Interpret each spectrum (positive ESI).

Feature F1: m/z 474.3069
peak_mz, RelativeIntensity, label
211.133, 100.0, C12H19O3+
229.144, 91.2, C12H21O4+
129.055, 70.2, C6H9O3+
111.044, 46.5, C6H7O2+
457.281, 31.1, C24H41O8+ (loss of NH3)
141.091, 21.5, C8H13O2+
147.066, 20.7, C6H11O4+
339.181, 18.6, 
439.270, 18.1, C24H39O7+ (loss of H2O + NH3)
101.060, 16.0, C5H9O2+
329.233, 15.5, C18H33O5+
357.191, 13.1, C18H29O7+
193.123, 10.9, C12H17O2+
311.222, 6.8, C18H31O4+
Result: The ion is C24H44NO8+. Observed at 309 s.

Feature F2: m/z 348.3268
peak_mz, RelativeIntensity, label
348.326, 100.0, C23H42NO+ (precursor)
256.264, 5.1, C16H34NO+ (loss of C7H8)
91.054, 3.1, C7H7+
255.252, 1.9, 
240.269, 1.1, C16H34N+
265.179, 0.8, 
254.249, 0.8, C16H32NO+ (loss of C7H10)
Result: The ion is C23H42NO+. Observed at 269 s.
Candidates, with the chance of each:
- C[N+](C)(CCCCCCCCCCCCCCO)Cc1ccccc1 as [M]+ (in silico), p=11%
- CN(CCCCCCCCCCCCCCCO)Cc1ccccc1 as [M+H]+ (in silico), p=3%
- not listed, p=86%

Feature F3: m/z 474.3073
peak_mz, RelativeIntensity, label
211.134, 100.0, C12H19O3+
229.144, 97.9, C12H21O4+
129.055, 73.3, C6H9O3+
111.044, 48.9, C6H7O2+
457.281, 35.1, C24H41O8+ (loss of NH3)
147.066, 21.7, C6H11O4+
439.271, 20.4, C24H39O7+ (loss of H2O + NH3)
329.234, 17.1, C18H33O5+
339.182, 16.2, 
141.091, 16.0, C8H13O2+
101.060, 13.1, C5H9O2+
357.191, 10.0, C18H29O7+
193.123, 8.8, C12H17O2+
421.261, 6.4, C24H37O6+ (loss of 2 H2O + NH3)
Result: The ion is C24H44NO8+. Observed at 318 s.

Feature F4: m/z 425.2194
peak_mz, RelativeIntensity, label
425.219, 100.0, C23H29N4O4+ (precursor)
141.077, 12.9, C5H9N4O+
275.151, 10.9, C14H19N4O2+
191.107, 8.4, C12H15O2+
173.096, 6.1, C12H13O+
106.065, 5.3, C7H8N+
135.081, 4.4, C9H11O+
107.069, 2.6, 
235.120, 2.2, C11H15N4O2+
161.097, 1.8, C11H13O+
216.102, 1.5, C13H14NO2+
365.185, 1.4, 
408.192, 1.3, C23H26N3O4+ (loss of NH3)
396.192, 1.3, C22H26N3O4+ (loss of CH3N)
Result: C23H29N4O4+; most likely C23H28N4O4 as [M+H]+. No structure assigned. Observed at 187 s.

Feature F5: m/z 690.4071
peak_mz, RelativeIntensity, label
173.081, 100.0, C8H13O4+
673.380, 67.4, C34H57O13+ (loss of NH3)
401.218, 60.7, C20H33O8+
255.159, 58.4, C14H23O4+
129.055, 54.1, C6H9O3+
111.044, 49.9, C6H7O2+
211.133, 46.4, C12H19O3+
155.071, 41.7, C8H11O3+
217.108, 36.4, C10H17O5+
445.244, 24.9, C22H37O9+
229.144, 24.4, C12H21O4+
345.154, 19.3, C16H25O8+
101.060, 13.0, C5H9O2+
573.293, 12.9, C28H45O12+
Result: C34H60NO13+; most likely C34H56O13 as [M+NH4]+. No structure assigned. Observed at 271 s.

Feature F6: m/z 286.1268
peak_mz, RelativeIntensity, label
105.070, 100.0, C8H9+
286.127, 49.8, C17H20NOS+ (precursor)
182.064, 49.5, C9H12NOS+
208.079, 13.0, C11H14NOS+ (loss of C6H6)
240.233, 7.8, 
241.236, 2.6, 
213.075, 2.6, 
135.081, 1.8, 
136.084, 1.2, 
Result: C17H20NOS+; most likely C17H19NOS as [M+H]+. No structure assigned. Observed at 324 s.

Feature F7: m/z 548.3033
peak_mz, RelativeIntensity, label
423.219, 100.0, C27H27N4O+
106.065, 94.4, C7H8N+
330.161, 17.9, C21H20N3O+
199.123, 15.7, C13H15N2+
455.246, 8.8, C28H31N4O2+ (loss of C6H7N)
100.112, 8.1, C6H14N+
449.198, 7.6, C28H25N4O2+ (loss of C6H13N)
350.187, 5.9, C21H24N3O2+
98.097, 4.2, C6H12N+
324.207, 3.8, 
373.166, 2.3, 
268.108, 1.3, 
132.045, 1.1, 
Result: C34H38N5O2+; most likely C34H37N5O2 as [M+H]+. No structure assigned. Class: Benzene and substituted derivatives. Observed at 255 s.
Candidates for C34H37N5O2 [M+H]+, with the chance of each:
- Nc1ccc(Cc2ccc(NC(=O)Nc3ccc(Cc4ccc(NC(=O)NC5CCCCC5)cc4)cc3)cc2)cc1 (in silico), p=14%
- not listed, p=86%

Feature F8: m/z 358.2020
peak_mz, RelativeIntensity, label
191.107, 100.0, C12H15O2+
161.097, 19.1, C11H13O+
135.081, 4.7, C9H11O+
200.144, 3.1, 
276.175, 2.8, 
281.153, 2.3, 
161.984, 1.3, 
194.971, 1.3, 
256.175, 1.3, 
343.325, 1.1, 
292.100, 1.1, 
342.024, 1.1, 
121.949, 1.1, 
Result: The ion is C21H28NO4+. Observed at 260 s.

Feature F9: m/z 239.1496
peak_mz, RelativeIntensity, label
133.086, 100.0, C6H13O3+ (*CCOCCOCCO)
239.149, 41.5, C10H23O6+ (precursor)
177.112, 20.1, C8H17O4+ (*CCOCCOCCOCCO)
151.097, 8.6, C6H15O4+ (*OCCOCCOCCO)
195.123, 7.9, C8H19O5+ (loss of C2H4O)
195.176, 4.4, 
140.858, 3.8, 
Result: [M+H]+ of C10H22O6: pentaethylene glycol, OCCOCCOCCOCCOCCO. Observed at 154 s.
Candidates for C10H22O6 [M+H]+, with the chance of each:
- pentaethylene glycol, OCCOCCOCCOCCOCCO, p=93%
- not listed, p=7%

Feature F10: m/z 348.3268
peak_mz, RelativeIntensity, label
348.327, 100.0, C23H42NO+ (precursor)
256.265, 4.2, C16H34NO+ (loss of C7H8)
91.054, 2.9, C7H7+
255.252, 1.8, 
254.249, 0.9, C16H32NO+ (loss of C7H10)
265.180, 0.8, 
240.270, 0.8, C16H34N+
201.148, 0.8, 
200.144, 0.6, 
181.159, 0.6, C12H21O+
Result: The ion is C23H42NO+. Observed at 257 s.
Candidates, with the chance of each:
- C[N+](C)(CCCCCCCCCCCCCCO)Cc1ccccc1 as [M]+ (in silico), p=11%
- CN(CCCCCCCCCCCCCCCO)Cc1ccccc1 as [M+H]+ (in silico), p=3%
- not listed, p=86%

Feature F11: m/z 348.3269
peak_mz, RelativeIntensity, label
348.326, 100.0, C23H42NO+ (precursor)
256.264, 4.7, C16H34NO+ (loss of C7H8)
91.054, 2.9, C7H7+
255.252, 1.4, 
194.097, 0.7, 
254.249, 0.5, C16H32NO+ (loss of C7H10)
Result: The ion is C23H42NO+. Class: Benzene and substituted derivatives. Observed at 222 s.
Candidates, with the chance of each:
- C[N+](C)(CCCCCCCCCCCCCCO)Cc1ccccc1 as [M]+ (in silico), p=11%
- CN(CCCCCCCCCCCCCCCO)Cc1ccccc1 as [M+H]+ (in silico), p=3%
- not listed, p=86%

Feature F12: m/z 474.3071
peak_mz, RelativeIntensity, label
211.133, 100.0, C12H19O3+
229.144, 92.0, C12H21O4+
129.055, 75.8, C6H9O3+
111.044, 50.9, C6H7O2+
457.280, 29.2, C24H41O8+ (loss of NH3)
147.066, 24.6, C6H11O4+
439.270, 20.3, C24H39O7+ (loss of H2O + NH3)
339.181, 17.8, 
141.091, 16.9, C8H13O2+
101.060, 14.3, C5H9O2+
329.233, 13.5, C18H33O5+
357.192, 12.2, C18H29O7+
193.123, 11.5, C12H17O2+
311.223, 5.8, C18H31O4+
Result: The ion is C24H44NO8+. Observed at 281 s.

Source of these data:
Organism: Homo sapiens
MS platform: LTQ Orbitrap Velos
Preparation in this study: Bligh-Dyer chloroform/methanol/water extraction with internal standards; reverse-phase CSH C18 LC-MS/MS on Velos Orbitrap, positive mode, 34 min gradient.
Sample: time: 48 h; strain: HEK293T; material: cells; treatment: viral protein orf9b plasmid
Project: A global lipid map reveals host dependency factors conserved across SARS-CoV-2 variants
